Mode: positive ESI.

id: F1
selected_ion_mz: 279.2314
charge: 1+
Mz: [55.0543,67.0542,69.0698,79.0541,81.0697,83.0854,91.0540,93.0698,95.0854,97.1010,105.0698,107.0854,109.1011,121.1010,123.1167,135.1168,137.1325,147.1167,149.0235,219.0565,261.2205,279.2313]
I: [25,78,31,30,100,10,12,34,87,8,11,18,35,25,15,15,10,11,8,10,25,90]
assignment: ["C4H7+","C5H7+","C5H9+","C6H7+","C6H9+","C6H11+","C7H7+","C7H9+","C7H11+","C7H13+","C8H9+","C8H11+","C8H13+","C9H13+","C9H15+","C10H15+","C10H17+","C11H15+",null,null,"C18H29O+ (loss of H2O)","C18H31O2+ (precursor)"]
ID: The ion is C18H31O2+. Confidence 1.00. RT = 6.7 min

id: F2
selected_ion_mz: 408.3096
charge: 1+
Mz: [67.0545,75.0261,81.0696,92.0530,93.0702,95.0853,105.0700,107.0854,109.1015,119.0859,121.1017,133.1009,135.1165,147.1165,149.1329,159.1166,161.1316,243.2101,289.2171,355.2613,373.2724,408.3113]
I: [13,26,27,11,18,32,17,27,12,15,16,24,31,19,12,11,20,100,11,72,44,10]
assignment: ["C5H7+",null,"C6H9+",null,"C7H9+","C7H11+","C8H9+","C8H11+","C8H13+","C9H11+","C9H13+","C10H13+","C10H15+","C11H15+","C11H17+","C12H15+","C12H17+","C18H27+",null,"C24H35O2+ (loss of 2 H2O + NH3)","C24H37O3+ (loss of H2O + NH3)","C24H42NO4+ (precursor)"]
ID: The ion is C24H42NO4+. Confidence 1.00. RT = 6.7 min.
Chance of each structure for C24H38O4 [M+NH4]+: 19% Apocholic acid, CC(CCC(=O)O)C1CCC2=C3CCC4CC(O)CCC4(C)C3CC(O)C21C; 18% 7alpha-hydroxy-3-oxo-5beta-cholan-24-oate, CC(CCC(=O)O)C1CCC2C3C(O)CC4CC(=O)CCC4(C)C3CCC12C; 63% something else

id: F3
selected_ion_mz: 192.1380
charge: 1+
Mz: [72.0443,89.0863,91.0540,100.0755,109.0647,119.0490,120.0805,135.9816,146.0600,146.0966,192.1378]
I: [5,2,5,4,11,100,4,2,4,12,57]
assignment: ["C3H6NO+",null,"C7H7+ from *c1cccc(C)c1","C5H10NO+ from *C(=O)N(CC)CC","C7H9O+ (loss of C5H9N)","C8H7O+ from *C(=O)c1cccc(C)c1",null,null,null,null,"C12H18NO+ (precursor)"]
ID: DEET, C12H17NO, [M+H]+, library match (level 2). SMILES C(=O)(c1cccc(C)c1)N(CC)CC. RT = 6.7 min

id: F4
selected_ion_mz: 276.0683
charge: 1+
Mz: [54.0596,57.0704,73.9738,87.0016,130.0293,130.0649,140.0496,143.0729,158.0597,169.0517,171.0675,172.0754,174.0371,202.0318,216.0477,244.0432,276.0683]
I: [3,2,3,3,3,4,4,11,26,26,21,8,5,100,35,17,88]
assignment: [null,null,null,null,null,null,null,"C10H9N+•","C10H8NO+","C11H7NO+•","C11H9NO+•","C11H10NO+","C10H8NS+","C11H8NOS+ (loss of C3H6O2)","C12H10NOS+ (loss of C2H4O2)","C13H10NO2S+ (loss of CH4O)","C14H14NO3S+ (precursor)"]
ID: The ion is C14H14NO3S+. Confidence 0.99. RT = 6.8 min

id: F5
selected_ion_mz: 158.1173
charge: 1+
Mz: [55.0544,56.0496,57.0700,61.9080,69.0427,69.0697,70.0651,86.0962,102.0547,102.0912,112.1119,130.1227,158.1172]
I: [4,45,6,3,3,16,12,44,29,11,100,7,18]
assignment: [null,"C3H6N+","C4H9+",null,null,"C5H9+ (loss of C3H7NO2)","C4H8N+ (loss of C4H8O2)","C5H12N+ (loss of C3H4O2)","C4H8NO2+ (loss of C4H8)","C5H12NO+ (loss of C3H4O)","C7H14N+ (loss of CH2O2)","C7H16NO+ (loss of CO)","C8H16NO2+ (precursor)"]
ID: C8H16NO2+; most likely C8H15NO2 as [M+H]+. No structure assigned. Confidence 0.86. RT = 6.8 min.
Chance of each structure for C8H15NO2 [M+H]+: 13% 2-(ethenylamino)-4-methylpentanoic acid, C=CNC(CC(C)C)C(=O)O; 4% 2-methyl-4-(2-methylpropyl)-1,3-oxazolidin-5-one, CC(C)CC1NC(C)OC1=O; 83% something else

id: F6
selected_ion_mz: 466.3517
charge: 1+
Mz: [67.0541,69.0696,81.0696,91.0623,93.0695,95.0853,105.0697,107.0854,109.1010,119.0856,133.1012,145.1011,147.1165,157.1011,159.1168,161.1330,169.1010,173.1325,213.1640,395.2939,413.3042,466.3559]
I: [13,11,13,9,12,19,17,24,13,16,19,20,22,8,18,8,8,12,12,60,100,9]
assignment: ["C5H7+","C5H9+","C6H9+",null,"C7H9+","C7H11+","C8H9+","C8H11+","C8H13+","C9H11+","C10H13+","C11H13+","C11H15+","C12H13+","C12H15+","C12H17+","C13H13+","C13H17+","C16H21+","C27H39O2+ (loss of H9NO3)","C27H41O3+ (loss of 2 H2O + NH3)","C27H48NO5+ (precursor)"]
ID: The ion is C27H48NO5+. Confidence 0.99. RT = 6.8 min

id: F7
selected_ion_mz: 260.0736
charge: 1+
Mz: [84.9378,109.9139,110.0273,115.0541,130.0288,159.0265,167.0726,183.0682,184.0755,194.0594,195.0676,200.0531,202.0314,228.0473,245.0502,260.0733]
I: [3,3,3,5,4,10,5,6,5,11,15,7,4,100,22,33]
assignment: [null,null,null,"C9H7+",null,"C10H7S+",null,null,"C12H10NO+ (loss of C2H4OS)","C13H8NO+ (loss of CH6OS)","C13H9NO+•","C12H10NS+ (loss of C2H4O2)",null,"C13H10NOS+ (loss of CH4O)","C13H11NO2S+•","C14H14NO2S+ (precursor)"]
ID: The ion is C14H14NO2S+. Confidence 0.99. RT = 6.8 min

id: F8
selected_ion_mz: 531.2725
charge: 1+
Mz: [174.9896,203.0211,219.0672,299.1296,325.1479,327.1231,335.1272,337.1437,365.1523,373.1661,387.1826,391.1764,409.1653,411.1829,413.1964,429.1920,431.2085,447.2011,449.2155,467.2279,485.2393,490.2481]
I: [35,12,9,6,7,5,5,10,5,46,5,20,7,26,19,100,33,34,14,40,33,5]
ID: Unassigned. RT = 6.9 min

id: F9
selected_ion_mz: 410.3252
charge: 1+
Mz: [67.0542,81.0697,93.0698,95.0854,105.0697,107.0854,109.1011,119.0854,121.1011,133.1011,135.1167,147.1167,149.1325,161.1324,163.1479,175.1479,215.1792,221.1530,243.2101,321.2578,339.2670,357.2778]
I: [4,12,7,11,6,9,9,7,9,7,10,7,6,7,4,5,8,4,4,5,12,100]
assignment: ["C5H7+","C6H9+","C7H9+","C7H11+","C8H9+","C8H11+","C8H13+","C9H11+","C9H13+","C10H13+","C10H15+","C11H15+","C11H17+","C12H17+","C12H19+","C13H19+","C16H23+","C14H21O2+",null,"C24H33+ (loss of H11NO4)","C24H35O+ (loss of H9NO3)","C24H37O2+ (loss of 2 H2O + NH3)"]
ID: Level 2: ChenoDeoxyCholic acid | C24H40O4 | [M+NH4]+ | CC(CCC(=O)O)C1CCC2C3C(O)CC4CC(O)CCC4(C)C3CCC12C Ambiguous: Deoxycholic acid (CC(CCC(=O)O)C1CCC2C3CCC4CC(O)CCC4(C)C3CC(O)C12C) fits too. RT = 6.9 min

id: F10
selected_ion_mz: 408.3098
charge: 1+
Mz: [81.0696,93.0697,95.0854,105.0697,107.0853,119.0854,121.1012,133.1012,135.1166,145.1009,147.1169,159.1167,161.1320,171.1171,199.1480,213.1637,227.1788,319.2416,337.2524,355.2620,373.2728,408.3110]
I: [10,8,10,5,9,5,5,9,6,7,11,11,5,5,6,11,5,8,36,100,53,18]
assignment: ["C6H9+","C7H9+","C7H11+","C8H9+","C8H11+","C9H11+","C9H13+","C10H13+","C10H15+","C11H13+","C11H15+","C12H15+","C12H17+","C13H15+","C15H19+","C16H21+",null,"C24H31+ (loss of H11NO4)","C24H33O+ (loss of H9NO3)","C24H35O2+ (loss of 2 H2O + NH3)","C24H37O3+ (loss of H2O + NH3)","C24H42NO4+ (precursor)"]
ID: The ion is C24H42NO4+. Confidence 1.00. RT = 6.9 min.
Chance of each structure for C24H38O4 [M+NH4]+: 37% Apocholic acid, CC(CCC(=O)O)C1CCC2=C3CCC4CC(O)CCC4(C)C3CC(O)C21C; 7% 7alpha-hydroxy-3-oxo-5beta-cholan-24-oate, CC(CCC(=O)O)C1CCC2C3C(O)CC4CC(=O)CCC4(C)C3CCC12C; 56% something else

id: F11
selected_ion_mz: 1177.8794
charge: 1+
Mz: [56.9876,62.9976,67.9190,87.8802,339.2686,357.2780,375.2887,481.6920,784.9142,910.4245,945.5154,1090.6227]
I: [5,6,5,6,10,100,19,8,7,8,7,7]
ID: Unassigned. RT = 6.9 min

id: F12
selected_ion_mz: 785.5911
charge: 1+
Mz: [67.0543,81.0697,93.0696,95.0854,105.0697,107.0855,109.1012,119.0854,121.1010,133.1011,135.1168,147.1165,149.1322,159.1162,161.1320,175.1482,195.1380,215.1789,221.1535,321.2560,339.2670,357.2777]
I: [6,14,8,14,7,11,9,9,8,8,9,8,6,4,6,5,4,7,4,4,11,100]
assignment: ["C5H7+","C6H9+","C7H9+","C7H11+","C8H9+","C8H11+","C8H13+","C9H11+","C9H13+","C10H13+","C10H15+","C11H15+","C11H17+","C12H15+","C12H17+","C13H19+","C12H19O2+","C16H23+","C14H21O2+","C24H33+","C24H35O+","C24H37O2+"]
ID: The ion is C48H81O8+. Confidence 1.00. RT = 6.9 min.
Chance of each structure for C24H40O4 [2M+H]+: 30% Deoxycholic acid, CC(CCC(=O)O)C1CCC2C3CCC4CC(O)CCC4(C)C3CC(O)C12C; 4% ChenoDeoxyCholic acid, CC(CCC(=O)O)C1CCC2C3C(O)CC4CC(O)CCC4(C)C3CCC12C; 66% something else

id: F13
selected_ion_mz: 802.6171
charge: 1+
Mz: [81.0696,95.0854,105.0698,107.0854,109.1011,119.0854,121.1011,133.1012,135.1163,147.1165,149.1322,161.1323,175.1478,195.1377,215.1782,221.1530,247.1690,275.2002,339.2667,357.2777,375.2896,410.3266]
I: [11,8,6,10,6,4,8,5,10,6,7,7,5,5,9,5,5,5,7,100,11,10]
assignment: ["C6H9+","C7H11+","C8H9+","C8H11+","C8H13+","C9H11+","C9H13+","C10H13+","C10H15+","C11H15+","C11H17+","C12H17+","C13H19+","C12H19O2+","C16H23+","C14H21O2+","C16H23O2+","C18H27O2+","C24H35O+","C24H37O2+","C24H39O3+","C24H44NO4+"]
ID: The ion is C48H84NO8+. This ion alone may not settle the call. Confidence 0.97. RT = 6.9 min

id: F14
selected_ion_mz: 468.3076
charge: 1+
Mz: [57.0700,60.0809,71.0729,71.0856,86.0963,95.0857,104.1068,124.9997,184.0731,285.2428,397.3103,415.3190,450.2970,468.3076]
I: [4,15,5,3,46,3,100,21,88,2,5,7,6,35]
assignment: [null,"C3H10N+",null,null,"C5H12N+",null,"C5H14NO+","C2H6O4P+","C5H15NO4P+",null,null,null,"C22H45NO6P+ (loss of H2O)","C22H47NO7P+ (precursor)"]
ID: LPC 14:0, C22H46NO7P, [M+H]+; lysophosphatidylcholine by its class-specific fragments. RT = 6.9 min

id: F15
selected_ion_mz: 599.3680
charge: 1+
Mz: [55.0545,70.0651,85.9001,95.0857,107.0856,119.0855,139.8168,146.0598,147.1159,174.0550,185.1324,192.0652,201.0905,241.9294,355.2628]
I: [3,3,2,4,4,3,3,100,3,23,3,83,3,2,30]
assignment: [null,null,null,"C7H11+",null,null,null,"C9H8NO+",null,"C10H8NO2+",null,"C10H10NO3+",null,null,"C24H35O2+"]
ID: C34H51N2O7+; most likely C34H47NO7 as [M+NH4]+. No structure assigned. Confidence 0.97. RT = 6.9 min.
Chance of each structure for C34H47NO7 [M+NH4]+: 15% CC(CCC(=O)O)C1CCC2C3C(O)CC4CC(OC(=O)CC5C(=O)Nc6ccccc65)CCC4(C)C3CC(O)C12C (in silico); 85% something else

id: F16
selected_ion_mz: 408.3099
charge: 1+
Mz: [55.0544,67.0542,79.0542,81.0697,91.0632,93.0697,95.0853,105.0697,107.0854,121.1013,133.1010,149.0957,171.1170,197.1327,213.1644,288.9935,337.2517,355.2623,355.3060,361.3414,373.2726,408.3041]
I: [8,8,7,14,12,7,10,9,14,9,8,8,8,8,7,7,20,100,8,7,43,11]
assignment: ["C4H7+","C5H7+","C6H7+","C6H9+",null,"C7H9+","C7H11+","C8H9+","C8H11+","C9H13+","C10H13+","C10H13O+","C13H15+","C15H17+","C16H21+",null,"C24H33O+ (loss of H9NO3)","C24H35O2+ (loss of 2 H2O + NH3)",null,null,"C24H37O3+ (loss of H2O + NH3)",null]
ID: The ion is C24H42NO4+. Confidence 1.00. RT = 7.0 min.
Chance of each structure for C24H38O4 [M+NH4]+: 37% Apocholic acid, CC(CCC(=O)O)C1CCC2=C3CCC4CC(O)CCC4(C)C3CC(O)C21C; 7% 7alpha-hydroxy-3-oxo-5beta-cholan-24-oate, CC(CCC(=O)O)C1CCC2C3C(O)CC4CC(=O)CCC4(C)C3CCC12C; 56% something else

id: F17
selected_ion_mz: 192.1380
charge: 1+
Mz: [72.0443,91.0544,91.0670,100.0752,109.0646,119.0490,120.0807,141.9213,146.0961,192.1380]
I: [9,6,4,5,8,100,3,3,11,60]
assignment: ["C3H6NO+","C7H7+ from *c1cccc(C)c1",null,"C5H10NO+ from *C(=O)N(CC)CC","C7H9O+ (loss of C5H9N)","C8H7O+ from *C(=O)c1cccc(C)c1",null,null,null,"C12H18NO+ (precursor)"]
ID: Neutral formula C12H17NO ([M+H]+); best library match DEET, SMILES CCN(CC)C(=O)c1cccc(C)c1. RT = 7.0 min

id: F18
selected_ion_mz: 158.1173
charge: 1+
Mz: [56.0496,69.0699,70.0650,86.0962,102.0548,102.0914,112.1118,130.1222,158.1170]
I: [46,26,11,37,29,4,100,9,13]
assignment: ["C3H6N+","C5H9+ (loss of C3H7NO2)","C4H8N+ (loss of C4H8O2)","C5H12N+ (loss of C3H4O2)","C4H8NO2+ (loss of C4H8)",null,"C7H14N+ (loss of CH2O2)","C7H16NO+ (loss of CO)","C8H16NO2+ (precursor)"]
ID: C8H16NO2+; most likely C8H15NO2 as [M+H]+. No structure assigned. Confidence 0.87. RT = 7.0 min.
Chance of each structure for C8H15NO2 [M+H]+: 13% 2-(ethenylamino)-4-methylpentanoic acid, C=CNC(CC(C)C)C(=O)O; 4% 2-methyl-4-(2-methylpropyl)-1,3-oxazolidin-5-one, CC(C)CC1NC(C)OC1=O; 83% something else

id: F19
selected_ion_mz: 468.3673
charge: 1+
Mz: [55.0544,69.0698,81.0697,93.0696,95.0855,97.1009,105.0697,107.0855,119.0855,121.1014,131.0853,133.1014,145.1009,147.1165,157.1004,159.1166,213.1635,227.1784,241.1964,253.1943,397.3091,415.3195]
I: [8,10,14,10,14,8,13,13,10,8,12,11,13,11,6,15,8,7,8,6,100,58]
assignment: [null,null,"C6H9+","C7H9+","C7H11+","C7H13+","C8H9+","C8H11+","C9H11+","C9H13+","C10H11+","C10H13+","C11H13+","C11H15+","C12H13+","C12H15+","C16H21+","C17H23+",null,"C19H25+","C27H41O2+ (loss of H9NO3)","C27H43O3+ (loss of 2 H2O + NH3)"]
ID: Formula C27H46O5, ion [M+NH4]+. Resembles trihydroxycholestanoic acid (CC(CCCC(C)C1CCC2C3C(O)CC4CC(O)CCC4(C)C3CC(O)C12C)C(=O)O) but not peak for peak; possibly an isomer. RT = 7.0 min

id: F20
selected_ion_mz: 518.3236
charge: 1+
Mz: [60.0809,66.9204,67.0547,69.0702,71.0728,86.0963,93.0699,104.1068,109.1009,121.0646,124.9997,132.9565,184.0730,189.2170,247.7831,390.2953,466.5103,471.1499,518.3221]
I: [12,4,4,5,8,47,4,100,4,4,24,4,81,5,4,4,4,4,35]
assignment: ["C3H10N+",null,"C5H7+","C5H9+",null,"C5H12N+","C7H9+","C5H14NO+","C8H13+","C8H9O+","C2H6O4P+",null,"C5H15NO4P+",null,null,null,null,null,"C26H49NO7P+ (precursor)"]
ID: [M+H]+ of LPC 18:3, C26H48NO7P (rule-based lipid annotation). RT = 7.0 min

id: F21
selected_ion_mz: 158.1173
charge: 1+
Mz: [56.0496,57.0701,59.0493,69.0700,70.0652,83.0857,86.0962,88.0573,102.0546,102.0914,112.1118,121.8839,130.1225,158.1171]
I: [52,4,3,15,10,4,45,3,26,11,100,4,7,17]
assignment: ["C3H6N+","C4H9+",null,"C5H9+ (loss of C3H7NO2)","C4H8N+ (loss of C4H8O2)","C6H11+ (loss of C2H5NO2)","C5H12N+ (loss of C3H4O2)",null,"C4H8NO2+ (loss of C4H8)","C5H12NO+ (loss of C3H4O)","C7H14N+ (loss of CH2O2)",null,"C7H16NO+ (loss of CO)","C8H16NO2+ (precursor)"]
ID: C8H16NO2+; most likely C8H15NO2 as [M+H]+. No structure assigned. Confidence 0.86. RT = 7.1 min.
Chance of each structure for C8H15NO2 [M+H]+: 13% 2-(ethenylamino)-4-methylpentanoic acid, C=CNC(CC(C)C)C(=O)O; 4% 2-methyl-4-(2-methylpropyl)-1,3-oxazolidin-5-one, CC(C)CC1NC(C)OC1=O; 83% something else

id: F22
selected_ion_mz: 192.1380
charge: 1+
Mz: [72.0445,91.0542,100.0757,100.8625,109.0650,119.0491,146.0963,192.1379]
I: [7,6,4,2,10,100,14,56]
assignment: ["C3H6NO+","C7H7+ from *c1cccc(C)c1","C5H10NO+ from *C(=O)N(CC)CC",null,"C7H9O+ (loss of C5H9N)","C8H7O+ from *C(=O)c1cccc(C)c1",null,"C12H18NO+ (precursor)"]
ID: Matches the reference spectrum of DEET. Formula C12H17NO, ion [M+H]+, structure c1(C(=O)N(CC)CC)cccc(C)c1. RT = 7.1 min

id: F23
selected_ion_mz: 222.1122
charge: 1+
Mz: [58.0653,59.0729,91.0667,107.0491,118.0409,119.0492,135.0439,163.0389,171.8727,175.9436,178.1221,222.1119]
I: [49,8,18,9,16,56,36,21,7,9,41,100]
assignment: ["C3H8N+",null,null,"C7H7O+","C8H6O+•","C8H7O+","C8H7O2+ (loss of C4H9NO)","C9H7O3+ (loss of C3H9N)",null,null,"C11H16NO+ (loss of CO2)","C12H16NO3+ (precursor)"]
ID: The ion is C12H16NO3+. Confidence 1.00. RT = 7.1 min

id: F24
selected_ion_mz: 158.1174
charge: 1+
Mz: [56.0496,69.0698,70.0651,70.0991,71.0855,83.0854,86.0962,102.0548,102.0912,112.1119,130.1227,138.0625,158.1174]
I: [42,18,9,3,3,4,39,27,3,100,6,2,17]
assignment: ["C3H6N+","C5H9+ (loss of C3H7NO2)","C4H8N+ (loss of C4H8O2)",null,null,null,"C5H12N+ (loss of C3H4O2)","C4H8NO2+ (loss of C4H8)",null,"C7H14N+ (loss of CH2O2)","C7H16NO+ (loss of CO)",null,"C8H16NO2+ (precursor)"]
ID: C8H16NO2+; most likely C8H15NO2 as [M+H]+. No structure assigned. Confidence 0.86. RT = 7.2 min.
Chance of each structure for C8H15NO2 [M+H]+: 13% 2-(ethenylamino)-4-methylpentanoic acid, C=CNC(CC(C)C)C(=O)O; 4% 2-methyl-4-(2-methylpropyl)-1,3-oxazolidin-5-one, CC(C)CC1NC(C)OC1=O; 83% something else

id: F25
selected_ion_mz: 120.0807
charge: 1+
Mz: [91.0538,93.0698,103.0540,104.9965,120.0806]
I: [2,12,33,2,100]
assignment: ["C7H7+ (loss of CH3N)","C7H9+ (loss of HCN)","C8H7+ (loss of NH3)",null,"C8H10N+ (precursor)"]
ID: The ion is C8H10N+. Confidence 1.00. RT = 7.2 min

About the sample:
Organism: Mus musculus
Instrument: Q Exactive
Material: cecum
Extract: 70% methanol
Data set: BAAT knockout mouse metabolome
Repository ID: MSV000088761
